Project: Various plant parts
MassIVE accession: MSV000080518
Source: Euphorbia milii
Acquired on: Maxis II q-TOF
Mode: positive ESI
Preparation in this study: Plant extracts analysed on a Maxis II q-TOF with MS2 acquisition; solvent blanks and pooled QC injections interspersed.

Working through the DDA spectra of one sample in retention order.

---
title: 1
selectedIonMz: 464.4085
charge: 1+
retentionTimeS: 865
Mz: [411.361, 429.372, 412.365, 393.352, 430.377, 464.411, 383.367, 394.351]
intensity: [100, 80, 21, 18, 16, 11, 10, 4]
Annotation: C29H54NO3+; most likely C29H50O3 as [M+NH4]+. No structure assigned. Estimated probability 0.97.
Assigned peaks: 383.367 C28H47+ | 393.352 C29H45+ | 411.361 C29H47O+ | 429.372 C29H49O2+ | 464.411 precursor

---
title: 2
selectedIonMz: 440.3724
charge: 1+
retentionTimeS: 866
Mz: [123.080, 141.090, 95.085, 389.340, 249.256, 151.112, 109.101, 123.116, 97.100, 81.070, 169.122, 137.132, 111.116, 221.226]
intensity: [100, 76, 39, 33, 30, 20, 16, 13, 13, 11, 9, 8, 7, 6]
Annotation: C26H50NO4+; most likely C26H46O4 as [M+NH4]+. No structure assigned. Estimated probability 0.97.
Assigned peaks: 81.070 C6H9+ | 95.085 C7H11+ | 97.100 C7H13+ | 109.101 C8H13+ | 111.116 C8H15+ | 123.080 C8H11O+ | 123.116 C9H15+ | 137.132 C10H17+ | 141.090 C8H13O2+ | 151.112 C10H15O+ | 169.122 C10H17O2+ | 221.226 C16H29+ | 249.256 C18H33+

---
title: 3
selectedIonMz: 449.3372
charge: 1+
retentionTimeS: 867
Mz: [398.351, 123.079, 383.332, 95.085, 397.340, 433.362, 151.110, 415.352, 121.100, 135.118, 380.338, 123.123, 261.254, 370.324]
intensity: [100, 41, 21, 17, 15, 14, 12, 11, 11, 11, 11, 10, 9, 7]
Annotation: The ion is C29H46NaO2+. Another ion of the same compound would help confirm this. Estimated probability 0.92.
Assigned peaks: 95.085 C7H11+ | 135.118 C10H15+ | 383.332 C27H43O+

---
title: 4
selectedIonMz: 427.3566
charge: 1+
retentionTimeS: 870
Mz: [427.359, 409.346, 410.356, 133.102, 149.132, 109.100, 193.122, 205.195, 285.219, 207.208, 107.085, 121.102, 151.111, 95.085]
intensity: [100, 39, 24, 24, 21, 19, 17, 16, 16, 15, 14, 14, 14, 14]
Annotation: The ion is C29H47O2+. Estimated probability 0.99.
Assigned peaks: 95.085 C7H11+ | 107.085 C8H11+ | 109.100 C8H13+ | 151.111 C10H15O+ | 193.122 C12H17O2+ | 205.195 C15H25+ | 207.208 C15H27+ | 285.219 C20H29O+ | 409.346 C29H45O+ | 427.359 precursor

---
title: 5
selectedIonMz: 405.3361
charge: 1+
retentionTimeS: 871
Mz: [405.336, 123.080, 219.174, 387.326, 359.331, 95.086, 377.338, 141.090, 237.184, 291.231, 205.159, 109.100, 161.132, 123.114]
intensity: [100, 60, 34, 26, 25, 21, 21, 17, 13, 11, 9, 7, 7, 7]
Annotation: Best ion formula, uncertain: C26H45O3+. Estimated probability 0.82.
Assigned peaks: 95.086 C7H11+ | 109.100 C8H13+ | 123.080 C8H11O+ | 141.090 C8H13O2+ | 205.159 C14H21O+ | 219.174 C15H23O+ | 237.184 C15H25O2+ | 291.231 C19H31O2+ | 359.331 C25H43O+ | 377.338 C25H45O2+ | 387.326 C26H43O2+ | 405.336 precursor

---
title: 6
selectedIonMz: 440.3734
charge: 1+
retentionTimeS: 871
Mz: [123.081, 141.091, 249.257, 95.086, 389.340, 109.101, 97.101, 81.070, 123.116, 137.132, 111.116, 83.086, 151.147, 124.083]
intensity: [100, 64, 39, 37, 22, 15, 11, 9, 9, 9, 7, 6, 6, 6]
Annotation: C26H50NO4+; most likely C26H46O4 as [M+NH4]+. No structure assigned. Estimated probability 0.97.
Assigned peaks: 81.070 C6H9+ | 83.086 C6H11+ | 95.086 C7H11+ | 97.101 C7H13+ | 109.101 C8H13+ | 111.116 C8H15+ | 123.081 C8H11O+ | 123.116 C9H15+ | 137.132 C10H17+ | 141.091 C8H13O2+ | 151.147 C11H19+ | 249.257 C18H33+

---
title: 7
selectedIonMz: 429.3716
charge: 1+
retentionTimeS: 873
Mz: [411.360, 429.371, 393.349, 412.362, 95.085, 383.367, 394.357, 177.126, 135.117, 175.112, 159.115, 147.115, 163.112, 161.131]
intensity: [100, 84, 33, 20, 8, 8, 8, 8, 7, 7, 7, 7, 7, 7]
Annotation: The ion is C29H49O2+. Estimated probability 1.00.
Assigned peaks: 95.085 C7H11+ | 135.117 C10H15+ | 147.115 C11H15+ | 159.115 C12H15+ | 163.112 C11H15O+ | 175.112 C12H15O+ | 177.126 C12H17O+ | 383.367 C28H47+ | 393.349 C29H45+ | 411.360 C29H47O+ | 429.371 precursor

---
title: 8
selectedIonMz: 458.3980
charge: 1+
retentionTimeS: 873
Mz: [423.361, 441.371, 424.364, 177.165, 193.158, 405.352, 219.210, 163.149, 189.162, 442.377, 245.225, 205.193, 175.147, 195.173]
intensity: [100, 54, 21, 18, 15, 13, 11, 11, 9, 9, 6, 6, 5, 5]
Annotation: The ion is C30H52NO2+. Estimated probability 1.00.
Assigned peaks: 163.149 C12H19+ | 175.147 C13H19+ | 177.165 C13H21+ | 189.162 C14H21+ | 193.158 C13H21O+ | 195.173 C13H23O+ | 205.193 C15H25+ | 219.210 C16H27+ | 245.225 C18H29+ | 405.352 C30H45+ | 423.361 C30H47O+ | 441.371 C30H49O2+

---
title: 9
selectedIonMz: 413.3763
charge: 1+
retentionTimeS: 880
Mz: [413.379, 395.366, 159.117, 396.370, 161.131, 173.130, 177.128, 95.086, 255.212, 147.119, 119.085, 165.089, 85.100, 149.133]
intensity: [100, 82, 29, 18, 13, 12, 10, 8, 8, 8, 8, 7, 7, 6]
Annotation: The ion is C29H49O+. Estimated probability 0.99.
Assigned peaks: 85.100 C6H13+ | 95.086 C7H11+ | 119.085 C9H11+ | 159.117 C12H15+ | 173.130 C13H17+ | 177.128 C12H17O+ | 255.212 C19H27+ | 395.366 C29H47+ | 413.379 precursor

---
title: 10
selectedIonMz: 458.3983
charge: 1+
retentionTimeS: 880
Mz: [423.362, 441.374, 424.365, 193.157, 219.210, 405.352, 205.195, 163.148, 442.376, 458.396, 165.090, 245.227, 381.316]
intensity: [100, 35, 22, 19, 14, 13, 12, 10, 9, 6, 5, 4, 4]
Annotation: The ion is C30H52NO2+. Estimated probability 1.00.
Assigned peaks: 163.148 C12H19+ | 165.090 C10H13O2+ | 193.157 C13H21O+ | 205.195 C15H25+ | 219.210 C16H27+ | 245.227 C18H29+ | 381.316 C27H41O+ | 405.352 C30H45+ | 423.362 C30H47O+ | 441.374 C30H49O2+ | 458.396 precursor

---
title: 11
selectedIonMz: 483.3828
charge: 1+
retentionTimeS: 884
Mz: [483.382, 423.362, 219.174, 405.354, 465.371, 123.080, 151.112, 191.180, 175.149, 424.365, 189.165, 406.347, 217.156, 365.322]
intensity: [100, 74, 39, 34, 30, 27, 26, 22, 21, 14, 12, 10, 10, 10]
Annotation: The ion is C32H51O3+. Estimated probability 1.00.
Assigned peaks: 123.080 C8H11O+ | 151.112 C10H15O+ | 175.149 C13H19+ | 189.165 C14H21+ | 191.180 C14H23+ | 217.156 C15H21O+ | 219.174 C15H23O+ | 365.322 C27H41+ | 405.354 C30H45+ | 423.362 C30H47O+ | 465.371 C32H49O2+ | 483.382 precursor

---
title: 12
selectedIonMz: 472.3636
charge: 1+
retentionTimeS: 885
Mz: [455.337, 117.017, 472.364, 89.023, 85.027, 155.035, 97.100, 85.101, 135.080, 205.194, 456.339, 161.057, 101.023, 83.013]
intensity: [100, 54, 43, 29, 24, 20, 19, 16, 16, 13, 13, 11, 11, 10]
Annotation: Formula only (level 4): ion C26H50NO6+; adduct uncertain.
Assigned peaks: 83.013 C4H3O2+ | 85.027 C4H5O2+ | 85.101 C6H13+ | 89.023 C3H5O3+ | 97.100 C7H13+ | 101.023 C4H5O3+ | 117.017 C4H5O4+ | 135.080 C9H11O+ | 155.035 C7H7O4+ | 205.194 C15H25+ | 455.337 C26H47O6+ | 472.364 precursor
